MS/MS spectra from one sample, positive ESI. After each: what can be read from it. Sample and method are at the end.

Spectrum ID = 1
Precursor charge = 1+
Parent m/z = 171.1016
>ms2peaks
55.018 <7> C3H3O+ (loss of C6H12O2), 55.055 <78> C4H7+ (loss of C5H8O3), 56.058 <4>, 59.050 <2>, 67.055 <14> C5H7+ (loss of C4H8O3), 69.034 <9> C4H5O+ (loss of C5H10O2), 69.070 <13> C5H9+ (loss of C4H6O3), 79.054 <16> C6H7+ (loss of C3H8O3), 81.070 <16> C6H9+ (loss of C3H6O3), 83.049 <5> C5H7O+ (loss of C4H8O2),
83.086 <57> C6H11+ (loss of C3H4O3), 84.089 <4>, 93.070 <4> C7H9+ (loss of C2H6O3), 97.101 <100> C7H13+ (loss of C2H2O3), 98.104 <8>, 101.096 <3>, 107.086 <21> C8H11+ (loss of CH2O2 + H2O), 108.089 <2>, 111.080 <2>, 125.096 <28> C8H13O+ (loss of CH2O2),
126.099 <3>, 135.080 <3>
END
The ion is C9H15O3+. Class: Lactones. Eluted at 141 s.

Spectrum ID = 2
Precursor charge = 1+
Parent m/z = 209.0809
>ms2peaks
55.018 <76> C3H3O+ (loss of C8H10O3), 67.055 <27> C5H7+ (loss of C6H6O4), 79.054 <19> C6H7+ (loss of C5H6O4), 81.034 <34> C5H5O+ (loss of C6H8O3), 81.070 <23> C6H9+ (loss of C5H4O4), 91.054 <23> C7H7+ (loss of C4H6O4), 93.070 <30> C7H9+ (loss of C4H4O4), 103.054 <20> C8H7+ (loss of C3H6O4), 106.041 <25> C7H6O+•, 107.049 <26> C7H7O+ (loss of C4H6O3),
121.065 <55> C8H9O+ (loss of C3H4O3), 121.101 <22> C9H13+ (loss of C2O4), 125.060 <21> C7H9O2+ (loss of C4H4O2), 131.049 <18> C9H7O+ (loss of C2H6O3), 145.028 <30> C9H5O2+ (loss of C2H8O2), 145.101 <20>, 149.060 <82> C9H9O2+ (loss of C2H4O2), 163.112 <16>, 177.055 <100> C10H9O3+ (loss of CH4O), 181.086 <19> C10H13O3+ (loss of CO),
191.070 <41> C11H11O3+ (loss of H2O), 209.081 <69> C11H13O4+ (precursor)
END
The ion is C11H13O4+. Eluted at 141 s.

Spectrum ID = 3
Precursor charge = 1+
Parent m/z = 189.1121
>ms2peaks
55.018 <2>, 55.055 <25> C4H7+ (loss of C5H10O4), 67.055 <10> C5H7+ (loss of C4H10O4), 69.034 <9> C4H5O+ (loss of C5H12O3), 69.070 <5> C5H9+ (loss of C4H8O4), 79.054 <6> C6H7+ (loss of C3H10O4), 81.070 <8> C6H9+ (loss of C3H8O4), 83.049 <3>, 83.086 <33> C6H11+ (loss of C3H6O4), 84.089 <3>,
93.070 <4>, 97.101 <100> C7H13+ (loss of C2H4O4), 98.105 <9>, 107.086 <20> C8H11+ (loss of CH6O4), 111.081 <2>, 125.096 <99> C8H13O+ (loss of CH2O2 + H2O), 126.100 <10>, 135.081 <7> C9H11O+ (loss of 3 H2O), 143.107 <6> C8H15O2+ (loss of CH2O2), 153.091 <6> C9H13O2+ (loss of 2 H2O),
171.102 <8> C9H15O3+ (loss of H2O), 189.112 <40> C9H17O4+ (precursor)
END
Likely formula C9H16O4 ([M+H]+, ion C9H17O4+). Eluted at 142 s.
Candidates for C9H16O4 [M+H]+, with the chance of each: Azelaic acid, O=C(O)CCCCCCCC(=O)O: 0.26; 3-ethylheptanedioic acid, CCC(CCCC(=O)O)CC(=O)O: 0.03; 3,4-dimethylheptanedioic acid, CC(CCC(=O)O)C(C)CC(=O)O: 0.03; not listed: 0.68

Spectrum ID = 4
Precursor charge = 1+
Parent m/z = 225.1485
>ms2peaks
71.049 <17> C4H7O+ (loss of C9H14O2), 93.070 <4> C7H9+ (loss of C6H12O3), 95.086 <4>, 97.065 <3>, 99.044 <19> C5H7O2+ (loss of C8H14O), 99.080 <3>, 107.086 <4> C8H11+ (loss of C5H10O3), 109.065 <3>, 119.086 <4> C9H11+ (loss of C4H10O3), 121.065 <3>,
125.096 <3>, 127.075 <5> C7H11O2+ (loss of C6H10O), 135.080 <3>, 137.096 <28> C9H13O+ (loss of C4H8O2), 138.099 <3>, 147.117 <5> C11H15+ (loss of C2H6O3), 149.096 <15> C10H13O+ (loss of C3H8O2), 165.127 <7> C11H17O+ (loss of C2H4O2), 189.127 <12> C13H17O+ (loss of 2 H2O), 207.138 <100> C13H19O2+ (loss of H2O),
208.141 <16>, 225.148 <15> C13H21O3+ (precursor)
END
Likely formula C13H20O3 ([M+H]+, ion C13H21O3+). Eluted at 142 s.

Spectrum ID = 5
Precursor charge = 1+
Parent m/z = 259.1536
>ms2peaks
57.034 <21> C3H5O+, 67.055 <12> C5H7+ (loss of C8H16O5), 69.070 <32> C5H9+ (loss of C8H14O5), 79.054 <12> C6H7+ (loss of C7H16O5), 81.070 <38> C6H9+ (loss of C7H14O5), 93.070 <29> C7H9+ (loss of C6H14O5), 95.086 <30> C7H11+ (loss of C6H12O5), 97.065 <18> C6H9O+ (loss of C7H14O4), 97.101 <22> C7H13+ (loss of C6H10O5), 105.034 <60> C7H5O+ (loss of C6H18O4),
111.117 <12> C8H15+ (loss of C5H8O5), 121.101 <88> C9H13+ (loss of C4H10O5), 139.112 <100> C9H15O+ (loss of C4H8O4), 149.060 <33>, 185.117 <14> C10H17O3+ (loss of C3H6O2), 203.128 <85> C10H19O4+ (loss of C3H4O), 204.131 <12>, 207.138 <11>, 225.113 <12> C12H17O4+ (loss of CH6O), 225.149 <25>,
241.143 <25> C13H21O4+ (loss of H2O), 259.154 <80> C13H23O5+ (precursor)
END
Likely formula C13H22O5 ([M+H]+, ion C13H23O5+). Eluted at 148 s.
Candidates for C13H22O5 [M+H]+, with the chance of each: 10-(oxiran-2-ylmethoxy)-10-oxodecanoic acid, O=C(O)CCCCCCCCC(=O)OCC1CO1: 0.09; O=C1CCCCCCCCC(=O)OCC(O)CO1 (in silico): 0.03; not listed: 0.88

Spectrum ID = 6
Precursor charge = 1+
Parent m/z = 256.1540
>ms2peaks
81.070 <23> C6H9+ (loss of C7H13NO4), 89.060 <30> C4H9O2+ (loss of C9H13NO2), 93.070 <20> C7H9+ (loss of C6H13NO4), 95.049 <19> C6H7O+ (loss of C7H15NO3), 95.086 <25> C7H11+ (loss of C6H11NO4), 99.044 <19> C5H7O2+ (loss of C8H15NO2), 105.034 <100> C7H5O+ (loss of C6H17NO3), 107.086 <22> C8H11+ (loss of C5H11NO4), 109.101 <26> C8H13+ (loss of C5H9NO4), 121.028 <62> C7H5O2+ (loss of C6H17NO2),
123.080 <22> C8H11O+ (loss of C5H11NO3), 133.101 <34> C10H13+ (loss of C3H9NO4), 141.091 <32> C8H13O2+ (loss of C5H9NO2), 147.117 <26> C11H15+ (loss of C2H7NO4), 149.060 <43>, 175.112 <24> C12H15O+ (loss of CH7NO3), 179.070 <37> C10H11O3+ (loss of C3H11NO), 179.106 <20> C11H15O2+ (loss of C2H7NO2), 193.122 <18> C12H17O2+ (loss of CH5NO2), 203.107 <28> C13H15O2+ (loss of 2 H2O + NH3),
221.117 <44> C13H17O3+ (loss of H2O + NH3), 239.128 <45> C13H19O4+ (loss of NH3)
END
Likely formula C13H18O4 ([M+NH4]+, ion C13H22NO4+). Eluted at 148 s.

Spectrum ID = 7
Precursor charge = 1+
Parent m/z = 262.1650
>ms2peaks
67.055 <6> C5H7+ (loss of C7H17NO5), 81.070 <4> C6H9+ (loss of C6H15NO5), 109.101 <10> C8H13+ (loss of C4H11NO5), 111.044 <25> C6H7O2+ (loss of C6H17NO3), 111.080 <5> C7H11O+ (loss of C5H13NO4), 123.117 <6> C9H15+ (loss of C3H9NO5), 135.117 <6> C10H15+ (loss of C2H9NO5), 145.101 <5> C11H13+ (loss of CH11NO5), 147.117 <4> C11H15+ (loss of CH9NO5), 149.096 <4>,
153.127 <10> C10H17O+ (loss of C2H7NO4), 163.112 <30> C11H15O+ (loss of CH9NO4), 164.115 <4>, 173.096 <7> C12H13O+ (loss of H11NO4), 181.122 <40> C11H17O2+ (loss of CH7NO3), 182.126 <6>, 187.133 <4>, 191.107 <59> C12H15O2+ (loss of H9NO3), 192.110 <9>, 209.117 <21> C12H17O3+ (loss of 2 H2O + NH3),
227.128 <100> C12H19O4+ (loss of H2O + NH3), 228.131 <16>
END
Likely formula C12H20O5 ([M+NH4]+, ion C12H24NO5+). Eluted at 149 s.
Candidates for C12H20O5 [M+NH4]+, with the chance of each: 4-Oxododecanedioic acid, O=C(O)CCCCCCCC(=O)CCC(=O)O: 0.30; 6-Oxododecanedioic acid, O=C(O)CCCCCC(=O)CCCCC(=O)O: 0.04; not listed: 0.66

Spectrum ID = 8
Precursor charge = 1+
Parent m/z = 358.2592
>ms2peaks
71.049 <26> C4H7O+, 81.070 <40> C6H9+, 85.029 <100> C4H5O2+, 93.070 <27> C7H9+, 95.086 <49> C7H11+, 99.044 <70> C5H7O2+, 102.091 <55> C5H12NO+, 107.086 <35> C8H11+, 109.065 <34> C7H9O+, 109.101 <30> C8H13+,
111.080 <30> C7H11O+, 123.080 <28> C8H11O+, 125.060 <26> C7H9O2+, 125.096 <28> C8H13O+, 153.091 <38> C9H13O2+, 157.086 <42> C8H13O3+, 167.143 <70> C11H19O+ (loss of C8H17NO4), 213.112 <47> C11H17O4+ (loss of C8H19NO), 277.180 <26> C17H25O3+ (loss of C2H11NO2), 295.189 <41> C17H27O4+ (loss of C2H9NO),
305.174 <30>, 358.258 <91> C19H36NO5+ (precursor)
END
acylcarnitine; CAR 12:1;O; C19H35NO5; [M+H]+. Only the carbons, unsaturation and extra oxygens of the chain are known. Eluted at 152 s.

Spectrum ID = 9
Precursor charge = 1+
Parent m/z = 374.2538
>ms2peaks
59.050 <24> C3H7O+, 71.049 <24> C4H7O+, 74.097 <27>, 81.070 <22> C6H9+, 95.086 <25> C7H11+, 97.065 <23> C6H9O+, 99.044 <59> C5H7O2+, 107.049 <23> C7H7O+, 107.086 <42> C8H11+, 109.065 <27> C7H9O+,
123.080 <35> C8H11O+, 125.096 <59> C8H13O+, 133.101 <27> C10H13+, 135.081 <27> C9H11O+, 143.106 <31> C8H15O2+, 153.091 <36> C9H13O2+, 155.106 <34> C9H15O2+, 211.133 <100> C12H19O3+ (loss of C7H17NO3), 275.201 <26> C18H27O2+ (loss of CH9NO4), 293.174 <35> C17H25O4+ (loss of C2H11NO2),
293.211 <31> C18H29O3+ (loss of CH7NO3), 311.185 <28> C17H27O5+ (loss of C2H9NO)
END
The ion is C19H36NO6+. Eluted at 152 s.

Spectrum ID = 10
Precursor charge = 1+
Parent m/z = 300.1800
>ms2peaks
60.081 <12> C3H10N+, 69.070 <12> C5H9+, 81.070 <5> C6H9+, 85.029 <100> C4H5O2+, 89.060 <5> C4H9O2+, 95.086 <7> C7H11+, 99.044 <8> C5H7O2+, 107.049 <13> C7H7O+ (loss of C8H19NO4), 111.117 <12> C8H15+ (loss of C7H11NO5), 121.101 <5> C9H13+ (loss of C6H13NO5),
135.117 <8> C10H15+ (loss of C5H11NO5), 139.112 <17> C9H15O+ (loss of C6H11NO4), 163.112 <13> C11H15O+ (loss of C4H11NO4), 183.102 <13> C10H15O3+ (loss of C5H11NO2), 205.122 <5> C13H17O2+ (loss of C2H9NO3), 223.133 <10> C13H19O3+ (loss of C2H7NO2), 227.128 <19> C12H19O4+ (loss of C3H7NO), 241.143 <14> C13H21O4+ (loss of C2H5NO), 247.133 <8> C15H19O3+ (loss of 2 H2O + NH3), 255.113 <11>,
265.143 <16> C15H21O4+ (loss of H2O + NH3), 283.153 <13> C15H23O5+ (loss of NH3)
END
[M+H]+ of CAR 8:2;O, C15H25NO5 (rule-based lipid annotation). Eluted at 154 s.

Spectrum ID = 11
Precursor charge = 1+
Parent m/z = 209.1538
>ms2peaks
71.049 <31> C4H7O+ (loss of C9H14O), 81.070 <19> C6H9+ (loss of C7H12O2), 83.049 <22> C5H7O+ (loss of C8H14O), 84.960 <19>, 93.070 <51> C7H9+ (loss of C6H12O2), 99.044 <100> C5H7O2+ (loss of C8H14), 99.080 <83> C6H11O+ (loss of C7H10O), 107.086 <22> C8H11+ (loss of C5H10O2), 109.065 <19> C7H9O+ (loss of C6H12O), 109.101 <80> C8H13+ (loss of C5H8O2),
111.080 <22> C7H11O+ (loss of C6H10O), 121.101 <12> C9H13+ (loss of C4H8O2), 123.080 <20> C8H11O+ (loss of C5H10O), 127.075 <34> C7H11O2+ (loss of C6H10), 133.101 <44> C10H13+ (loss of C3H8O2), 135.081 <14> C9H11O+ (loss of C4H10O), 149.133 <14> C11H17+ (loss of C2H4O2), 151.112 <24> C10H15O+ (loss of C3H6O), 153.091 <68> C9H13O2+ (loss of C4H8), 173.133 <20> C13H17+ (loss of 2 H2O),
177.055 <12>, 209.154 <13> C13H21O2+ (precursor)
END
The ion is C13H21O2+. Eluted at 155 s.

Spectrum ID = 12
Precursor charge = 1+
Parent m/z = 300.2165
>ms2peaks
60.081 <11> C3H10N+, 69.070 <12> C5H9+, 81.070 <13> C6H9+, 85.029 <100> C4H5O2+, 89.060 <9>, 95.086 <10> C7H11+, 99.044 <6> C5H7O2+, 107.049 <10> C7H7O+ (loss of C9H23NO3), 107.086 <6> C8H11+ (loss of C8H19NO4), 111.117 <11> C8H15+ (loss of C8H15NO4),
121.101 <7> C9H13+ (loss of C7H17NO4), 135.117 <7> C10H15+ (loss of C6H15NO4), 139.112 <18> C9H15O+ (loss of C7H15NO3), 163.112 <6> C11H15O+ (loss of C5H15NO3), 183.102 <10> C10H15O3+ (loss of C6H15NO), 227.130 <7>, 241.144 <15> C13H21O4+ (loss of C3H9N), 255.113 <45>, 265.143 <10>, 283.149 <6>,
283.242 <17>, 300.216 <44> C16H30NO4+ (precursor)
END
CAR 9:1, C16H29NO4, [M+H]+; acylcarnitine by its class-specific fragments. Eluted at 155 s.

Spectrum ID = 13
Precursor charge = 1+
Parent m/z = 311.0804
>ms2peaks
68.050 <2>, 92.050 <18> C6H6N+, 108.044 <30> C6H6NO+, 109.048 <2>, 110.060 <1> C6H8NO+, 127.050 <2> C5H7N2O2+ (loss of C7H8N2O2S), 154.061 <3> C6H8N3O2+ (loss of C6H7NO2S), 155.069 <5>, 156.011 <60> C6H6NO2S+ (loss of C6H9N3O2), 156.077 <66> C6H10N3O2+ (loss of C6H5NO2S),
157.015 <4>, 157.081 <4>, 173.059 <2>, 218.023 <11> C6H8N3O4S+ (loss of C6H7N), 230.080 <2>, 245.103 <17> C12H13N4O2+ (loss of H2O2S), 246.107 <2>, 311.080 <100> C12H15N4O4S+ (precursor)
END
[M+H]+, C12H14N4O4S, COc1cc(NS(=O)(=O)c2ccc(N)cc2)nc(OC)n1, Sulfadimethoxine [level 2] The spectrum does not separate it from Sulfadoxine (COc1ncnc(NS(=O)(=O)c2ccc(N)cc2)c1OC). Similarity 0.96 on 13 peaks. Eluted at 156 s.

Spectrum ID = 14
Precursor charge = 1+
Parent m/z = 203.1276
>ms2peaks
67.055 <9> C5H7+ (loss of C5H12O4), 69.070 <29> C5H9+ (loss of C5H10O4), 79.055 <8> C6H7+ (loss of C4H12O4), 81.070 <43> C6H9+ (loss of C4H10O4), 83.049 <8> C5H7O+ (loss of C5H12O3), 93.070 <20> C7H9+ (loss of C3H10O4), 95.086 <16> C7H11+ (loss of C3H8O4), 97.065 <14> C6H9O+ (loss of C4H10O3), 97.101 <23> C7H13+ (loss of C3H6O4), 107.086 <9> C8H11+ (loss of C2H8O4),
111.117 <14> C8H15+ (loss of C2H4O4), 121.101 <76> C9H13+ (loss of CH6O4), 122.105 <8>, 123.117 <26> C9H15+ (loss of CH4O4), 126.055 <11>, 133.101 <10>, 138.055 <12>, 139.112 <100> C9H15O+ (loss of CH2O2 + H2O), 140.115 <11>, 149.096 <11> C10H13O+ (loss of 3 H2O),
187.133 <38>, 203.127 <59> C10H19O4+ (precursor)
END
Likely formula C10H18O4 ([M+H]+, ion C10H19O4+). Eluted at 157 s.
Candidates for C10H18O4 [M+H]+, with the chance of each: Sebacic acid, O=C(O)CCCCCCCCC(=O)O: 0.50; not listed: 0.50

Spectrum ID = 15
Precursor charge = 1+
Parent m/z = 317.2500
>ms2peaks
71.049 <11> C4H7O+, 81.070 <24> C6H9+, 85.065 <21> C5H9O+, 93.070 <8> C7H9+, 95.086 <13> C7H11+, 99.044 <27> C5H7O2+, 107.049 <11> C7H7O+, 107.086 <10> C8H11+, 109.101 <10> C8H13+, 121.101 <8> C9H13+ (loss of C12H20O2),
131.086 <10> C10H11+ (loss of C11H22O2), 149.060 <100> C9H9O2+ (loss of C12H24), 150.063 <19>, 159.117 <13> C12H15+ (loss of C9H18O2), 161.133 <10> C12H17+ (loss of C9H16O2), 171.117 <8> C13H15+ (loss of C8H18O2), 173.133 <12> C13H17+ (loss of C8H16O2), 199.148 <8> C15H19+ (loss of C6H14O2), 281.226 <37> C21H29+ (loss of 2 H2O), 282.230 <10>,
299.236 <28> C21H31O+ (loss of H2O), 300.240 <8>
END
Likely formula C21H32O2 ([M+H]+, ion C21H33O2+). Eluted at 159 s.
Candidates for C21H32O2 [M+H]+, with the chance of each: 5beta-pregnan-3,20-dione, CC(=O)C1CCC2C3CCC4CC(=O)CCC4(C)C3CCC12C: 0.29; not listed: 0.71

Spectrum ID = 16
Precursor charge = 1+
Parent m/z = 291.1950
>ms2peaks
81.070 <28> C6H9+, 93.070 <22> C7H9+ (loss of C11H18O3), 95.086 <21> C7H11+ (loss of C11H16O3), 99.044 <65> C5H7O2+ (loss of C13H20O), 105.070 <23> C8H9+ (loss of C10H18O3), 107.086 <26> C8H11+ (loss of C10H16O3), 109.065 <19> C7H9O+ (loss of C11H18O2), 109.101 <25> C8H13+ (loss of C10H14O3), 119.086 <26> C9H11+ (loss of C9H16O3), 123.080 <21> C8H11O+ (loss of C10H16O2),
133.101 <32> C10H13+ (loss of C8H14O3), 135.081 <52> C9H11O+ (loss of C9H16O2), 135.117 <25> C10H15+ (loss of C8H12O3), 137.096 <48> C9H13O+ (loss of C9H14O2), 145.101 <34> C11H13+ (loss of C7H14O3), 147.117 <100> C11H15+ (loss of C7H12O3), 149.096 <20> C10H13O+ (loss of C8H14O2), 163.112 <21> C11H15O+ (loss of C7H12O2), 173.132 <18> C13H17+ (loss of C5H10O3), 215.143 <34> C15H19O+ (loss of C3H8O2),
273.187 <50> C18H25O2+ (loss of H2O), 291.195 <45> C18H27O3+ (precursor)
END
The ion is C18H27O3+. Eluted at 160 s.

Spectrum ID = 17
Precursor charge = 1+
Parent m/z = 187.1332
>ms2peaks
55.055 <9> C4H7+ (loss of C6H12O3), 59.050 <12> C3H7O+ (loss of C7H12O2), 67.055 <16> C5H7+ (loss of C5H12O3), 71.049 <17> C4H7O+ (loss of C6H12O2), 81.070 <52> C6H9+ (loss of C4H10O3), 83.086 <28> C6H11+ (loss of C4H8O3), 88.022 <6>, 91.054 <5> C7H7+ (loss of C3H12O3), 93.070 <17> C7H9+ (loss of C3H10O3), 95.086 <7> C7H11+ (loss of C3H8O3),
97.101 <5> C7H13+ (loss of C3H6O3), 105.070 <5> C8H9+ (loss of C2H10O3), 109.101 <10> C8H13+ (loss of C2H6O3), 111.080 <7> C7H11O+ (loss of C3H8O2), 123.081 <7> C8H11O+ (loss of C2H8O2), 123.117 <100> C9H15+ (loss of CH2O2 + H2O), 124.120 <10>, 133.101 <36> C10H13+ (loss of 3 H2O), 134.104 <5>, 151.112 <8> C10H15O+ (loss of 2 H2O),
169.123 <6> C10H17O2+ (loss of H2O), 187.133 <24> C10H19O3+ (precursor)
END
The ion is C10H19O3+. Eluted at 160 s.

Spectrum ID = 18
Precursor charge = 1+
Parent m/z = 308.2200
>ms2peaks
81.070 <2> C6H9+, 93.070 <2> C7H9+, 95.086 <2> C7H11+, 99.044 <2> C5H7O2+, 107.086 <2> C8H11+, 109.065 <2> C7H9O+ (loss of C11H21NO2), 119.086 <2> C9H11+ (loss of C9H19NO3), 121.101 <2> C9H13+ (loss of C9H17NO3), 123.080 <3> C8H11O+ (loss of C10H19NO2), 123.117 <2> C9H15+ (loss of C9H15NO3),
125.096 <2> C8H13O+ (loss of C10H17NO2), 133.101 <2> C10H13+ (loss of C8H17NO3), 135.081 <2> C9H11O+ (loss of C9H19NO2), 137.096 <1> C9H13O+ (loss of C9H17NO2), 149.096 <2> C10H13O+ (loss of C8H17NO2), 163.112 <1> C11H15O+ (loss of C7H15NO2), 262.216 <1> C17H28NO+ (loss of CH2O2), 273.184 <2> C18H25O2+ (loss of H2O + NH3), 290.211 <24> C18H28NO2+ (loss of H2O), 291.190 <1>,
291.214 <4>, 308.221 <100> C18H30NO3+ (precursor)
END
The ion is C18H30NO3+. Eluted at 162 s.

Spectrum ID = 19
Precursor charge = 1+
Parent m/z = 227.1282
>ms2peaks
67.055 <7> C5H7+ (loss of C7H12O4), 79.054 <11> C6H7+ (loss of C6H12O4), 81.070 <12> C6H9+ (loss of C6H10O4), 83.086 <9> C6H11+ (loss of C6H8O4), 93.070 <21> C7H9+ (loss of C5H10O4), 95.049 <5> C6H7O+ (loss of C6H12O3), 95.086 <32> C7H11+ (loss of C5H8O4), 107.049 <7> C7H7O+ (loss of C5H12O3), 107.086 <21> C8H11+ (loss of C4H8O4), 117.070 <5> C9H9+ (loss of C3H10O4),
119.086 <11> C9H11+ (loss of C3H8O4), 121.065 <5> C8H9O+ (loss of C4H10O3), 121.101 <15> C9H13+ (loss of C3H6O4), 135.117 <66> C10H15+ (loss of C2H4O4), 136.120 <8>, 145.101 <31> C11H13+ (loss of CH6O4), 146.105 <5>, 163.112 <100> C11H15O+ (loss of CH2O2 + H2O), 164.115 <14>, 181.122 <20> C11H17O2+ (loss of CH2O2),
209.117 <6> C12H17O3+ (loss of H2O), 227.128 <99> C12H19O4+ (precursor)
END
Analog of Dodecanedioic acid (O=C(O)CCCCCCCCCCC(=O)O); mass difference -4.0313, -H4. (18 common, 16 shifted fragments) That gives C12H18O4 ([M+H]+). The formula is firmer than the structure. Eluted at 162 s.

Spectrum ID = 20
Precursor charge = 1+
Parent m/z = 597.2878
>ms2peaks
89.060 <6> C4H9O2+, 107.086 <5> C8H11+, 121.101 <5> C9H13+, 126.022 <41> C2H8NO3S+, 133.101 <4>, 135.117 <6> C10H15+, 147.117 <7> C11H15+, 149.133 <8> C11H17+, 159.117 <4>, 161.133 <9> C12H17+,
175.148 <9> C13H19+, 189.164 <5> C14H21+, 201.164 <16> C15H21+, 208.064 <15> C7H14NO4S+, 215.180 <11> C16H23+, 288.126 <4> C13H22NO4S+, 321.257 <7>, 339.269 <14> C24H35O+, 340.272 <4>, 464.283 <100> C22H42NO9+ (loss of C4H7NS2),
465.286 <31>, 482.294 <6>
END
Taurochenodeoxycholic acid 3-sulfate, CC(CCC(=O)NCCS(=O)(=O)O)C1CCC2C3C(O)CC4CC(OS(=O)(=O)O)CCC4(C)C3CCC12C or a close isomer (C26H45NO9S2, [M+NH4]+). Eluted at 163 s.
Candidates for C26H45NO9S2 [M+NH4]+, with the chance of each: Taurochenodeoxycholic acid 3-sulfate, CC(CCC(=O)NCCS(=O)(=O)O)C1CCC2C3C(O)CC4CC(OS(=O)(=O)O)CCC4(C)C3CCC12C: 0.38; Taurochenodeoxycholic acid 7-sulfate, CC(CCC(=O)NCCS(=O)(=O)O)C1CCC2C3C(OS(=O)(=O)O)CC4CC(O)CCC4(C)C3CCC12C: 0.12; taurodeoxycholic acid 3-sulfate, CC(CCC(=O)NCCS(=O)(=O)O)C1CCC2C3CCC4CC(OS(=O)(=O)O)CCC4(C)C3CC(O)C12C: 0.09; not listed: 0.41

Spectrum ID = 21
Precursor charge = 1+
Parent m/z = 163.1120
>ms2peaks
55.018 <8> C3H3O+ (loss of C8H12), 79.054 <21> C6H7+ (loss of C5H8O), 81.070 <9> C6H9+ (loss of C5H6O), 91.054 <9> C7H7+ (loss of C4H8O), 93.070 <27> C7H9+ (loss of C4H6O), 95.049 <7> C6H7O+ (loss of C5H8), 95.086 <9> C7H11+ (loss of C4H4O), 100.024 <7>, 105.034 <100> C7H5O+ (loss of C4H10), 105.070 <12> C8H9+ (loss of C3H6O),
106.037 <7>, 107.049 <12> C7H7O+ (loss of C4H8), 107.086 <27> C8H11+ (loss of C3H4O), 117.070 <21> C9H9+ (loss of C2H6O), 119.086 <11> C9H11+ (loss of C2H4O), 121.065 <11> C8H9O+ (loss of C3H6), 121.101 <8> C9H13+ (loss of C2H2O), 135.117 <26> C10H15+ (loss of CO), 139.982 <20>, 145.065 <13>,
145.101 <41> C11H13+ (loss of H2O), 163.112 <66> C11H15O+ (precursor)
END
The ion is C11H15O+. Eluted at 163 s.

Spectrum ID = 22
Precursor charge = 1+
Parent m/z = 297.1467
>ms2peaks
81.070 <5> C6H9+, 87.044 <12> C4H7O2+, 93.070 <5> C7H9+, 95.049 <10> C6H7O+, 95.086 <5> C7H11+, 105.070 <6> C8H9+ (loss of C11H12O3), 107.049 <52> C7H7O+ (loss of C12H14O2), 107.085 <5> C8H11+ (loss of C11H10O3), 109.065 <12> C7H9O+ (loss of C12H12O2), 111.081 <10> C7H11O+ (loss of C12H10O2),
123.081 <5> C8H11O+ (loss of C11H10O2), 133.065 <100> C9H9O+ (loss of C10H12O2), 134.068 <10>, 147.044 <20> C9H7O2+ (loss of C10H14O), 165.091 <6> C10H13O2+ (loss of C9H8O), 177.091 <7> C11H13O2+ (loss of C8H8O), 183.102 <7> C10H15O3+ (loss of C9H6), 191.107 <12> C12H15O2+ (loss of C7H6O), 221.118 <21> C13H17O3+ (loss of C6H4), 263.127 <7>,
279.196 <5>, 281.138 <6>
END
The ion is C19H21O3+. Class: Diarylheptanoids. Eluted at 163 s.

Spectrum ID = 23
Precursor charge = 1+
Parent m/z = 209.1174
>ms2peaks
55.055 <17> C4H7+ (loss of C8H10O3), 67.055 <24> C5H7+ (loss of C7H10O3), 69.070 <14> C5H9+ (loss of C7H8O3), 79.054 <39> C6H7+ (loss of C6H10O3), 81.070 <38> C6H9+ (loss of C6H8O3), 83.086 <21> C6H11+ (loss of C6H6O3), 84.960 <19>, 93.070 <69> C7H9+ (loss of C5H8O3), 95.049 <13> C6H7O+ (loss of C6H10O2), 95.086 <82> C7H11+ (loss of C5H6O3),
99.044 <14> C5H7O2+ (loss of C7H10O), 107.049 <20> C7H7O+ (loss of C5H10O2), 107.086 <58> C8H11+ (loss of C4H6O3), 117.070 <16> C9H9+ (loss of C3H8O3), 119.086 <22> C9H11+ (loss of C3H6O3), 121.065 <17> C8H9O+ (loss of C4H8O2), 121.101 <27> C9H13+ (loss of C3H4O3), 133.101 <13> C10H13+ (loss of C2H4O3), 135.117 <100> C10H15+ (loss of C2H2O3), 145.101 <64> C11H13+ (loss of CH2O2 + H2O),
151.112 <13> C10H15O+ (loss of C2H2O2), 163.112 <93> C11H15O+ (loss of CH2O2)
END
The ion is C12H17O3+. Eluted at 163 s.

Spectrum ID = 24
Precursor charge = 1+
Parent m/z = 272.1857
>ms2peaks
67.055 <44> C5H7+, 69.070 <28> C5H9+, 79.055 <32> C6H7+ (loss of C8H19NO4), 81.070 <58> C6H9+ (loss of C8H17NO4), 93.070 <52> C7H9+ (loss of C7H17NO4), 95.086 <58> C7H11+ (loss of C7H15NO4), 97.065 <44> C6H9O+ (loss of C8H17NO3), 107.086 <53> C8H11+ (loss of C6H15NO4), 109.101 <41> C8H13+ (loss of C6H13NO4), 111.080 <33> C7H11O+ (loss of C7H15NO3),
119.086 <29> C9H11+ (loss of C5H15NO4), 121.101 <37> C9H13+ (loss of C5H13NO4), 125.096 <31> C8H13O+ (loss of C6H13NO3), 133.101 <34> C10H13+ (loss of C4H13NO4), 135.117 <100> C10H15+ (loss of C4H11NO4), 141.091 <36> C8H13O2+ (loss of C6H13NO2), 145.101 <29> C11H13+ (loss of C3H13NO4), 163.112 <31> C11H15O+ (loss of C3H11NO3), 209.153 <34> C13H21O2+ (loss of CH5NO2), 227.128 <73> C12H19O4+ (loss of C2H7N),
237.147 <27> C14H21O3+ (loss of H2O + NH3), 255.158 <53> C14H23O4+ (loss of NH3)
END
The ion is C14H26NO4+. Eluted at 164 s.

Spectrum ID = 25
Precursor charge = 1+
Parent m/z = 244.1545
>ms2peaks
81.070 <5> C6H9+ (loss of C6H13NO4), 83.086 <4>, 93.070 <6> C7H9+ (loss of C5H13NO4), 95.049 <4>, 95.086 <10> C7H11+ (loss of C5H11NO4), 97.101 <4> C7H13+ (loss of C5H9NO4), 99.044 <4> C5H7O2+ (loss of C7H15NO2), 107.086 <7> C8H11+ (loss of C4H11NO4), 119.086 <4>, 121.101 <5> C9H13+ (loss of C3H9NO4),
125.096 <4> C8H13O+ (loss of C4H9NO3), 133.101 <4>, 135.117 <18> C10H15+ (loss of C2H7NO4), 145.101 <8> C11H13+ (loss of CH9NO4), 163.112 <32> C11H15O+ (loss of CH7NO3), 164.115 <4>, 181.122 <8> C11H17O2+ (loss of CH5NO2), 207.138 <4>, 209.117 <5> C12H17O3+ (loss of H2O + NH3), 225.149 <5>,
227.128 <100> C12H19O4+ (loss of NH3), 228.131 <15>
END
The ion is C12H22NO4+. Eluted at 164 s.

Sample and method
Sample origin: Homo sapiens
Acquired on: Q Exactive
Sample: extract: ethanol-water (9:1); material: feces; method: C18 reverse phase, positive ESI, Q Exactive; time: day 4
Keywords: SEED, untargeted metabolomics, fecal
